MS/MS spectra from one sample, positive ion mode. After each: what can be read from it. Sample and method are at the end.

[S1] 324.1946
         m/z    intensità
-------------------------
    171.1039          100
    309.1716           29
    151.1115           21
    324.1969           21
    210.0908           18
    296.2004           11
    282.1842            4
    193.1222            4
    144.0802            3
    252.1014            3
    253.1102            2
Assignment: Ion C21H26NO2+, likely [M+H]+ of C21H25NO2; structure open. (p = 0.91). Retention time: 21.6 min.
Possible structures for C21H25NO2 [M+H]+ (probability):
  8% CN1C(=CC=C2C(=O)CC(C)(C)CC2=O)C(C)(C)c2ccccc21
  3% CN(C)c1ccc(C=CC=CC=C2C(=O)CC(C)(C)CC2=O)cc1
  89% something else

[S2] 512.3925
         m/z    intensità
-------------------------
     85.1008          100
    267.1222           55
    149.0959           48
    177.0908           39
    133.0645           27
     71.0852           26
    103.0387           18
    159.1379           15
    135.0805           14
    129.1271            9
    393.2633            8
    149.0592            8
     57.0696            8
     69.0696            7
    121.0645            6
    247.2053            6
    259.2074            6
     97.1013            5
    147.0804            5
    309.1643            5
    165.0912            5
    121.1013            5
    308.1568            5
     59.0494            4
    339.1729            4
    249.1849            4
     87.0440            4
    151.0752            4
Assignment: Ion formula C29H54NO6+; adduct and structure open. (p = 0.93). Retention time: 21.6 min.

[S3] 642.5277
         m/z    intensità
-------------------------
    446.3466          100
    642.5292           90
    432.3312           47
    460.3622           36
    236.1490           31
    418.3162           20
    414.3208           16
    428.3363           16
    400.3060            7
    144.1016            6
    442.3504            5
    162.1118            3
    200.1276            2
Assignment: Assigned ions: 460.3622 C25H50NO6+, 446.3466 C24H48NO6+, 432.3312 C23H46NO6+, 418.3162 C22H44NO6+, 414.3208 C23H44NO5+, 236.1490 C10H22NO5+. Level 3: DGTS 27:0 | C37H71NO7 | [M+H]+. Retention time: 21.7 min.

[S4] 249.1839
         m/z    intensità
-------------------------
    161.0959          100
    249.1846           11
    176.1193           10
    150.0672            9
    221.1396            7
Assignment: Ion formula C16H25O2+; adduct and structure open. (p = 0.96). Retention time: 21.7 min.

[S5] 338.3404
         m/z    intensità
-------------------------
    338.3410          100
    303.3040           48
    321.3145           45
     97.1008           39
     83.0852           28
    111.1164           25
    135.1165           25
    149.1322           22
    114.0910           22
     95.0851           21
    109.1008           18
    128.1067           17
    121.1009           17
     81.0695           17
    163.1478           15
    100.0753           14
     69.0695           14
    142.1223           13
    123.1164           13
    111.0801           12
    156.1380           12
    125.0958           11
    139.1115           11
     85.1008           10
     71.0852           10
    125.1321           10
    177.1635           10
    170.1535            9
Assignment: Fragments: 321.3145 C22H41O+, 303.3040 C22H39+. Ion C22H44NO+, likely [M+H]+ of C22H43NO; structure open. (p = 0.99). Retention time: 21.8 min.

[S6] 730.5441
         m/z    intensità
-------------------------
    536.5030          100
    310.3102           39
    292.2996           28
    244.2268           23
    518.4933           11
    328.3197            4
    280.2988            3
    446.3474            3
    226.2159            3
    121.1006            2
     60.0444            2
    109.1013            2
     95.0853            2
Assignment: Peaks explained: 536.5030 C34H66NO3+, 310.3102 C20H40NO+. Ion C40H76NO10+, likely [M+H]+ of C40H75NO10; structure open. (p = 0.96). Retention time: 21.8 min.
Possible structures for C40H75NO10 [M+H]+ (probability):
  45% CCCCCCC=CCCCCCCCCCC(O)C(COC1OC(C(=O)O)C(O)C(O)C1O)NC(=O)C(O)CCCCCCCCCCCC
  55% something else

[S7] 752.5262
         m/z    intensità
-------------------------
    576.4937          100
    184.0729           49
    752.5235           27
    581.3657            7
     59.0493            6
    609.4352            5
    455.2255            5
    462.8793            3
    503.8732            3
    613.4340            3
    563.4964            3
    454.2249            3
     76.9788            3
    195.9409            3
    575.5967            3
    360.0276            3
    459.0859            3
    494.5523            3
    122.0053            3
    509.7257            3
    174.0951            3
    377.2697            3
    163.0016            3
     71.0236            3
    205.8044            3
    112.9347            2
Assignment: No confident match or formula. Retention time: 21.9 min.

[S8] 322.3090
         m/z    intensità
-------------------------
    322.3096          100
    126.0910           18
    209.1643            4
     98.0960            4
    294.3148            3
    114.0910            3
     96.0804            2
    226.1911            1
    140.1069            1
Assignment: Best ion formula, uncertain: C21H40NO+. (p = 0.73). Retention time: 21.9 min.

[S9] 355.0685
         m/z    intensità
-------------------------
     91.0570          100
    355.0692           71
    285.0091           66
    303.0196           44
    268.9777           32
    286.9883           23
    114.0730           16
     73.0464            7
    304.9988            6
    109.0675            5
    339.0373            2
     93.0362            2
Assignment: Unknown. Retention time: 22.0 min.

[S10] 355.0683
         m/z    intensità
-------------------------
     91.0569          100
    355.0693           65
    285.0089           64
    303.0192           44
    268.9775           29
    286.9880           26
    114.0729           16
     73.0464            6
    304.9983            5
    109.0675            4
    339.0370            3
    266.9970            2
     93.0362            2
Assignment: No confident match or formula. Retention time: 22.0 min.

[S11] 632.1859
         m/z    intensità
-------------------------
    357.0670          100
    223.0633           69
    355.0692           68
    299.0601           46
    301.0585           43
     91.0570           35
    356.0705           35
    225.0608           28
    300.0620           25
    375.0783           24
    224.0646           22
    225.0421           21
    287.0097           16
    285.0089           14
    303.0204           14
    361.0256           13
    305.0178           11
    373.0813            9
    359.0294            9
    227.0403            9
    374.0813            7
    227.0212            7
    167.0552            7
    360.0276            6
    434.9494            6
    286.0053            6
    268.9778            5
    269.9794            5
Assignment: No confident match or formula. Retention time: 22.2 min.

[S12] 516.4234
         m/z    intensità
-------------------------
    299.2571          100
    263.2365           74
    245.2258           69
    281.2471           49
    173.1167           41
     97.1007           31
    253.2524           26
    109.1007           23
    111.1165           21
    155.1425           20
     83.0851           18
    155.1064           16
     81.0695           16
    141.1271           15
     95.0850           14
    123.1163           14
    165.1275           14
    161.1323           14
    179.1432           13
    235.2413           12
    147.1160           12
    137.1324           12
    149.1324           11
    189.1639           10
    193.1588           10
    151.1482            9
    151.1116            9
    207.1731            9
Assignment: Ion C29H58NO6+, likely [M+NH4]+ of C29H54O6; structure open. (p = 0.96). Retention time: 22.3 min.

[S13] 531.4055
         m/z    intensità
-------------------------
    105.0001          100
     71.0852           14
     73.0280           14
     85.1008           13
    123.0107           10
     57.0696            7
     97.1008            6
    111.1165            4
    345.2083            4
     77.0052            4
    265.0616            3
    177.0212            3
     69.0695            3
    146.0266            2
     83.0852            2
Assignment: Peaks explained: 105.0001 C3H5O2S+, 73.0280 C3H5O2+, 71.0852 C5H11+. C30H58O5S, [M+H]+: C(=O)(CCSCCC(=O)OCCCCCCCCCCCC)OCCCCCCC(O)CCCCC or an isomer (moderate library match). Chain, branch and double-bond positions are not determined. Retention time: 22.8 min.

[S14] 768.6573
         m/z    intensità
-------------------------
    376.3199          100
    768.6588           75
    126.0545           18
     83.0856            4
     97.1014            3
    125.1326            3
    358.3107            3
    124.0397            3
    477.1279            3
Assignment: Unknown. Retention time: 22.8 min.

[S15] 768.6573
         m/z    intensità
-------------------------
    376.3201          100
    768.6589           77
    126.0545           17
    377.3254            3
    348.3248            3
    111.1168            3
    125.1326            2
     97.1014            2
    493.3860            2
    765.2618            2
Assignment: Not annotated. Retention time: 22.9 min.

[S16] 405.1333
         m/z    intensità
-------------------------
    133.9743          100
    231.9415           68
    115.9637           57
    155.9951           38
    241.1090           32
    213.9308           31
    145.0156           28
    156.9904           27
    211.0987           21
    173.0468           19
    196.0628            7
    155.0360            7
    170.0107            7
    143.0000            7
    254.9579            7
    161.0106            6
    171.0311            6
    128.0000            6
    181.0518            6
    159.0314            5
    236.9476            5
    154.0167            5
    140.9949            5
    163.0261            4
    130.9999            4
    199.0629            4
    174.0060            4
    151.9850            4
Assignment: No confident match or formula. Retention time: 23.2 min.

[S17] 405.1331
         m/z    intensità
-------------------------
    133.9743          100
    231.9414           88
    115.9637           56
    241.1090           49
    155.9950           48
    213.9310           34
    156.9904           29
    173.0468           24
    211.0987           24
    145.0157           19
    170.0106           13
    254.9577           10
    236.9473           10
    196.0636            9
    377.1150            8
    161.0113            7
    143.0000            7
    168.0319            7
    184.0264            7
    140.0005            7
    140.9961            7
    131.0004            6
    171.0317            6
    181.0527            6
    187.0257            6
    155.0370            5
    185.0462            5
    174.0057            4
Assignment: Unknown. Retention time: 23.2 min.

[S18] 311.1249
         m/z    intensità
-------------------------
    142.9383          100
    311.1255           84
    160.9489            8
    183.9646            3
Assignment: Not annotated. Retention time: 23.3 min.

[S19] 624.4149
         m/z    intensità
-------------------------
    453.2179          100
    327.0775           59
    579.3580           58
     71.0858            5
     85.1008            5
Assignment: Not annotated. Retention time: 23.4 min.

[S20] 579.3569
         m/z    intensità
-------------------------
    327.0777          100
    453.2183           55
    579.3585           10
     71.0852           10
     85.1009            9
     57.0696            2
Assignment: Ion C36H52O4P+, likely [M+H]+ of C36H51O4P; structure open. (p = 0.97). Retention time: 23.5 min.
Possible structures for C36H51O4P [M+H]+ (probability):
  5% bis(4-nonylphenyl) phenyl phosphate, CCCCCCCCCc1ccc(OP(=O)(Oc2ccccc2)Oc2ccc(CCCCCCCCC)cc2)cc1
  5% bis(2-nonylphenyl) phenyl phosphate, CCCCCCCCCc1ccccc1OP(=O)(Oc1ccccc1)Oc1ccccc1CCCCCCCCC
  90% something else

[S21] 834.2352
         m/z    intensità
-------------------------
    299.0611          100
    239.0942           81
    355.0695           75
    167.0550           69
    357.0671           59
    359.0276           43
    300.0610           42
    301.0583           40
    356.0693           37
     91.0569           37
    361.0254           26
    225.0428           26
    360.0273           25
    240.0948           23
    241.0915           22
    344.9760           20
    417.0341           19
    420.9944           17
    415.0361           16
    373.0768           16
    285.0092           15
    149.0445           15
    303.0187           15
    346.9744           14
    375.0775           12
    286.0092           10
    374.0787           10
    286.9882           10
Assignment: No confident match or formula. Retention time: 23.6 min.

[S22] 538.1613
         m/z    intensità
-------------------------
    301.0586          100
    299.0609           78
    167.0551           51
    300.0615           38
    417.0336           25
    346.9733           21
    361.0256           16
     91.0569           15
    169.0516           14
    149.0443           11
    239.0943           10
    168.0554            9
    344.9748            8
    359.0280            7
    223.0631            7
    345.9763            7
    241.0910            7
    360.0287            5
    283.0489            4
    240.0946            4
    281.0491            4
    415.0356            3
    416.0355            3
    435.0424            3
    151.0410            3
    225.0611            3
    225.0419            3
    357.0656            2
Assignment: Not annotated. Retention time: 23.7 min.

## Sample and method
Source given for the study: environmental samples
Instrument: LTQ Orbitrap Elite
Material: bulk seawater dissolved organic matter
Extract: solid phase extraction, PPL 200 mg
Title: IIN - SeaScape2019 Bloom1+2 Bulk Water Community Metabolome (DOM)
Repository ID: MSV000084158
